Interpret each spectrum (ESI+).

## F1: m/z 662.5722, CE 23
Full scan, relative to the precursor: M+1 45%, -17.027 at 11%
x:95.8950 | abundance:4
x:203.1799 | abundance:4 | id:C15H23+
x:206.2355 | abundance:4
x:236.9833 | abundance:4
x:265.2718 | abundance:8
x:269.2265 | abundance:5 | id:C20H29+
x:341.3049 | abundance:41 | id:C21H41O3+
x:345.7046 | abundance:4
x:361.2747 | abundance:8
x:380.3523 | abundance:100 | id:C24H46NO2+
x:381.3559 | abundance:4
x:398.3618 | abundance:9 | id:C24H48NO3+
x:495.2666 | abundance:21
x:551.3275 | abundance:41
x:607.3900 | abundance:58
x:607.4449 | abundance:5
x:627.5369 | abundance:4
x:644.5907 | abundance:7
Identity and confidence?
Ion formula C41H76NO5+; adduct and structure open. Likely class: Glycerolipids. RT 8.7 min.

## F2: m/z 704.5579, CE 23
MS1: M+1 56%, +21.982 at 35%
x:184.0733 | abundance:78 | id:C5H15NO4P+
x:185.0770 | abundance:5
x:202.0890 | abundance:2
x:313.2738 | abundance:100 | id:C19H37O3+
x:314.2782 | abundance:2
x:341.3050 | abundance:21 | id:C21H41O3+
x:364.2607 | abundance:5 | id:C18H39NO4P+
x:392.2924 | abundance:27 | id:C20H43NO4P+
Best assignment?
ether phosphatidylcholine; PC O-31:1; C39H78NO7P; [M+H]+. RT 8.1 min.

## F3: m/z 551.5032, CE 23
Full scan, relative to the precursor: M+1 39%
x:69.0699 | abundance:1 | id:C5H9+
x:71.0855 | abundance:3 | id:C5H11+
x:81.0699 | abundance:2 | id:C6H9+
x:83.0855 | abundance:3 | id:C6H11+
x:85.1012 | abundance:2 | id:C6H13+
x:95.0855 | abundance:3 | id:C7H11+
x:97.1012 | abundance:1 | id:C7H13+
x:109.1011 | abundance:2 | id:C8H13+
x:111.1167 | abundance:1 | id:C8H15+
x:123.1168 | abundance:2 | id:C9H15+
x:137.1324 | abundance:1 | id:C10H17+
x:151.1481 | abundance:1 | id:C11H19+
x:221.2271 | abundance:1 | id:C16H29+
x:239.2369 | abundance:7 | id:C16H31O+
x:495.2674 | abundance:1
x:551.5029 | abundance:100 | id:C35H67O4+ (precursor)
Which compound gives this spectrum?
Ion formula C35H67O4+; adduct and structure open. Likely class: Glycerolipids. RT 8.5 min.

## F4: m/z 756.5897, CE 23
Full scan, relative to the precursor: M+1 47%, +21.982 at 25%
x:184.0734 | abundance:11 | id:C5H15NO4P+
x:339.2894 | abundance:18 | id:C21H39O3+
x:364.2611 | abundance:7 | id:C18H39NO4P+
x:364.2921 | abundance:3
x:365.3047 | abundance:8 | id:C23H41O3+
x:367.3206 | abundance:100 | id:C23H43O3+
x:390.2767 | abundance:28 | id:C20H41NO4P+
x:392.2920 | abundance:2
x:393.3364 | abundance:27 | id:C25H45O3+
x:418.3070 | abundance:5 | id:C22H45NO4P+
x:573.4840 | abundance:3
x:615.5704 | abundance:11 | id:C41H75O3+
x:697.4731 | abundance:5
x:738.5795 | abundance:2
What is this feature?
Ion formula C43H83NO7P+; adduct and structure open. Likely class: Glycerophospholipids. RT 8.3 min.

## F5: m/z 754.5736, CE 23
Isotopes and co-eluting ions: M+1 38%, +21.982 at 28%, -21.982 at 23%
x:81.0700 | abundance:3
x:146.9817 | abundance:4
x:337.2741 | abundance:2
x:339.2895 | abundance:3
x:361.2741 | abundance:3
x:362.2769 | abundance:4
x:363.2894 | abundance:29 | id:C23H39O3+
x:364.2613 | abundance:23 | id:C18H39NO4P+
x:365.3051 | abundance:69 | id:C23H41O3+
x:377.3053 | abundance:3
x:390.2768 | abundance:18 | id:C20H41NO4P+
x:391.3207 | abundance:100 | id:C25H43O3+
x:392.2926 | abundance:8 | id:C20H43NO4P+
x:392.3250 | abundance:3
x:571.4683 | abundance:6
x:613.5544 | abundance:14 | id:C41H73O3+
x:695.4546 | abundance:7
x:736.5596 | abundance:3
Identity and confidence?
Likely formula C43H80NO7P ([M+H]+, ion C43H81NO7P+). Likely class: Glycerophospholipids. RT 8.0 min.

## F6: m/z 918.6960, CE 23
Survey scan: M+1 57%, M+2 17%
x:184.0732 | abundance:100 | id:C5H15NO4P+
x:831.5859 | abundance:13
x:837.6848 | abundance:3
x:918.7040 | abundance:26 | id:C54H97NO8P+ (precursor)
Best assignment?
[M+H]+ of PC 46:6, C54H96NO8P (rule-based lipid annotation). Sum composition; the individual chains are not resolved. RT 8.8 min.

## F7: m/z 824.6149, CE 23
x:184.0732 | abundance:100 | id:C5H15NO4P+
x:641.5470 | abundance:4
x:683.5965 | abundance:45 | id:C45H79O4+
x:684.5994 | abundance:2
x:765.5262 | abundance:5
x:765.6044 | abundance:2
Which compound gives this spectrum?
Ion formula C47H87NO8P+; adduct and structure open. Likely class: Glycerophospholipids. RT 8.3 min.

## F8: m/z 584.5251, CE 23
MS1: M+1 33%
x:62.0216 | abundance:29
x:138.9366 | abundance:26
x:178.7874 | abundance:32
x:202.0891 | abundance:56
x:228.0311 | abundance:29
x:311.2573 | abundance:64 | id:C19H35O3+
x:313.2726 | abundance:47
x:549.4877 | abundance:100 | id:C35H65O4+ (loss of H2O + NH3)
Annotation?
Level 3: DG 16:0_16:1 | C35H66O5 | [M+NH4]+. RT 8.1 min.

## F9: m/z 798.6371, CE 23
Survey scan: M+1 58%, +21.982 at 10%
x:184.0732 | abundance:100 | id:C5H15NO4P+
x:657.5812 | abundance:39 | id:C43H77O4+
x:658.5855 | abundance:4
x:798.6376 | abundance:22 | id:C46H89NO7P+ (precursor)
What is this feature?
Likely formula C46H88NO7P ([M+H]+, ion C46H89NO7P+). Likely class: Glycerophospholipids. RT 8.3 min.

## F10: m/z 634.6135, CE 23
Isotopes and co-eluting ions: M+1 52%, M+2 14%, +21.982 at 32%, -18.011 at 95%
x:73.8879 | abundance:3
x:171.8161 | abundance:3
x:250.2533 | abundance:34 | id:C17H32N+
x:252.2682 | abundance:7 | id:C17H34N+
x:264.2683 | abundance:100 | id:C18H34N+
x:265.2717 | abundance:43
x:266.2758 | abundance:17
x:268.2639 | abundance:6 | id:C17H34NO+
x:277.9801 | abundance:3
x:282.2795 | abundance:12 | id:C18H36NO+
x:283.2819 | abundance:12
x:416.6793 | abundance:4
x:434.3541 | abundance:4
x:462.0337 | abundance:4
x:598.5908 | abundance:15 | id:C41H76NO+ (loss of 2 H2O)
x:604.6257 | abundance:4
x:616.5995 | abundance:58
What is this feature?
Level 3: Cer 41:2;O2 | C41H79NO3 | [M+H]+. RT 8.7 min.

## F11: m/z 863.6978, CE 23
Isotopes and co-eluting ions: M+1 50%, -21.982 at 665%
x:184.0735 | abundance:5
x:680.6305 | abundance:26 | id:C44H83NNaO2+
x:804.6237 | abundance:100 | id:C46H88NNaO6P+ (loss of C3H9N)
x:805.6342 | abundance:2
x:837.6810 | abundance:2
x:863.6981 | abundance:90 | id:C49H97N2NaO6P+ (precursor)
Best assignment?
Likely formula C49H97N2O6P ([M+Na]+, ion C49H97N2NaO6P+). Likely class: Sphingolipids. RT 8.8 min.

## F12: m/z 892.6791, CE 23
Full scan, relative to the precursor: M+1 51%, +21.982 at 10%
x:102.1277 | abundance:5 | id:C6H16N+
x:184.0732 | abundance:100 | id:C5H15NO4P+
x:833.5956 | abundance:3
x:892.6808 | abundance:26 | id:C52H95NO8P+ (precursor)
What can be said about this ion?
PC 44:5, C52H94NO8P, [M+H]+; phosphatidylcholine by its class-specific fragments. RT 8.7 min.

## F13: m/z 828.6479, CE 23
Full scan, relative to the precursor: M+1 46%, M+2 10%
x:184.0733 | abundance:100 | id:C5H15NO4P+
x:185.0770 | abundance:2
x:643.5647 | abundance:3
x:828.6486 | abundance:24 | id:C47H91NO8P+ (precursor)
Annotation?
Ion formula C47H91NO8P+; adduct and structure open. Likely class: Glycerophospholipids. RT 8.3 min.

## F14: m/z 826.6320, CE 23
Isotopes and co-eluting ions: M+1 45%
x:162.9556 | abundance:5
x:184.0732 | abundance:100 | id:C5H15NO4P+
x:767.4980 | abundance:20
What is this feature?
Ion formula C47H89NO8P+; adduct and structure open. Likely class: Glycerophospholipids. RT 8.0 min.

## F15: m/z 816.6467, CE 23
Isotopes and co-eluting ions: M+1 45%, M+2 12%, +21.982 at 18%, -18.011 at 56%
x:184.0732 | abundance:100 | id:C5H15NO4P+
x:185.0769 | abundance:12
x:186.0777 | abundance:7
x:631.5647 | abundance:3
x:816.6444 | abundance:16 | id:C46H91NO8P+ (precursor)
What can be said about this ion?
Likely formula C46H90NO8P ([M+H]+, ion C46H91NO8P+). Likely class: Glycerophospholipids. RT 8.4 min.

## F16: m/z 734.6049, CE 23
x:184.0732 | abundance:100 | id:C5H15NO4P+
Annotation?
Likely formula C41H84NO7P ([M+H]+, ion C41H85NO7P+). Likely class: Glycerophospholipids. RT 8.1 min.

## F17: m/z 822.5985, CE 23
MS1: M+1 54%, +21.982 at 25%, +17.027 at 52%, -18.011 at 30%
x:120.9660 | abundance:6
x:164.0082 | abundance:48 | id:C2H8NNaO4P+
x:184.0732 | abundance:100
x:640.6011 | abundance:2
x:659.5974 | abundance:13 | id:C43H79O4+
x:681.5779 | abundance:43 | id:C43H78NaO4+
x:682.5811 | abundance:2
x:763.5643 | abundance:12 | id:C45H80O7P+ (loss of H6NNaO)
x:764.5914 | abundance:9 | id:C43H84NNaO6P+ (loss of C2H2O2)
x:779.5557 | abundance:47 | id:C43H81NaO8P+ (loss of C2H5N)
Identity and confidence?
Ion formula C45H86NNaO8P+; adduct and structure open. Likely class: Glycerophospholipids. RT 8.5 min.

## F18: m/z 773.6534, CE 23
x:184.0732 | abundance:100 | id:C5H15NO4P+
x:185.0769 | abundance:8
x:631.5651 | abundance:3
x:632.5688 | abundance:45
x:633.5732 | abundance:2
Identity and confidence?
Lipid SM 39:1;O2 (C44H89N2O6P, [M+H]+); chains and positions are not fixed. RT 8.0 min.

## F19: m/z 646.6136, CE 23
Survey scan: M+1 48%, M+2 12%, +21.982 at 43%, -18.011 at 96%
x:89.0596 | abundance:2
x:250.2534 | abundance:7 | id:C17H32N+
x:262.2529 | abundance:100 | id:C18H32N+
x:263.2553 | abundance:2
x:264.2681 | abundance:10 | id:C18H34N+
x:280.2639 | abundance:9 | id:C18H34NO+
x:282.2796 | abundance:3
x:598.5918 | abundance:3
x:610.5902 | abundance:14 | id:C42H76NO+ (loss of 2 H2O)
x:628.6019 | abundance:66 | id:C42H78NO2+ (loss of H2O)
x:629.6056 | abundance:3
x:646.6049 | abundance:9
Identity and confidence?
Likely formula C42H79NO3 ([M+H]+, ion C42H80NO3+). Likely class: Sphingolipids. RT 8.6 min.

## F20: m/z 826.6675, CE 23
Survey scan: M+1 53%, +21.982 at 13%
x:184.0733 | abundance:100 | id:C5H15NO4P+
x:685.6093 | abundance:5
x:783.5768 | abundance:3
x:826.6755 | abundance:21 | id:C48H93NO7P+ (precursor)
Best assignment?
[M+H]+ of PC O-40:3, C48H92NO7P (rule-based lipid annotation). RT 8.8 min.

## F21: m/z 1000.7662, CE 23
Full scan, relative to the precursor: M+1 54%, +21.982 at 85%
x:109.0547 | abundance:3
x:202.0890 | abundance:5
x:205.2498 | abundance:2
x:229.0932 | abundance:2
x:264.2686 | abundance:53 | id:C18H34N+
x:282.2783 | abundance:5 | id:C18H36NO+
x:292.3012 | abundance:2
x:321.0571 | abundance:2
x:494.8123 | abundance:2
x:619.4992 | abundance:3
x:628.6386 | abundance:5 | id:C43H82NO+
x:640.6381 | abundance:28 | id:C44H82NO+
x:642.6570 | abundance:2
x:658.6490 | abundance:100 | id:C44H84NO2+
x:797.0019 | abundance:3
x:820.7014 | abundance:5 | id:C50H94NO7+
x:835.6674 | abundance:7
x:982.7536 | abundance:34 | id:C56H104NO12+ (loss of H2O)
Annotation?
Likely formula C56H105NO13 ([M+H]+, ion C56H106NO13+). Likely class: Sphingolipids. RT 8.4 min.

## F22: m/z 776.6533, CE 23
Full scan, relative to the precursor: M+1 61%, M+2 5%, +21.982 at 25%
x:184.0732 | abundance:100 | id:C5H15NO4P+
x:591.5311 | abundance:4
x:652.6003 | abundance:4
x:776.6633 | abundance:19
Which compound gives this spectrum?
Lipid: PC O-36:0 (C44H90NO7P, [M+H]+). RT 8.9 min.

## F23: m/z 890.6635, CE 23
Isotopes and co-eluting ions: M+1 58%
x:184.0731 | abundance:100 | id:C5H15NO4P+
x:803.5541 | abundance:3
x:890.6687 | abundance:23 | id:C52H93NO8P+ (precursor)
What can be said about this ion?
phosphatidylcholine; PC 44:6; C52H92NO8P; [M+H]+. RT 8.3 min.

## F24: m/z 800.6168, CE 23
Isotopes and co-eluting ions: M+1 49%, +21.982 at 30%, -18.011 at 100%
x:184.0733 | abundance:100 | id:C5H15NO4P+
x:185.0771 | abundance:2
x:659.5969 | abundance:78 | id:C43H79O4+
x:660.6005 | abundance:4
What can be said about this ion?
Ion formula C45H87NO8P+; adduct and structure open. Likely class: Glycerophospholipids. RT 8.5 min.

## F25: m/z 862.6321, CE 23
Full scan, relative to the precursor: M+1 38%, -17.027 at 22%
x:184.0732 | abundance:100 | id:C5H15NO4P+
x:803.5469 | abundance:3
x:862.6310 | abundance:24 | id:C50H89NO8P+ (precursor)
What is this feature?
Fragments are those of a phosphatidylcholine. Mass fits PC 42:6, C50H88NO8P, as [M+H]+. RT 8.0 min.

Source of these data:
Organism or sample type: Homo sapiens
Mass spectrometer: Thermo Orbitrap Exploris 240
Sample: time: 24 hours post infection; strain: HFF-hTERT fibroblasts; material: cultured fibroblast cells; treatment: mock infection; infection status: Uninfected; chromatography: Reversed phase; Phenomenex Kinetex C18 (100 x 2.1mm,2.6um)
Study: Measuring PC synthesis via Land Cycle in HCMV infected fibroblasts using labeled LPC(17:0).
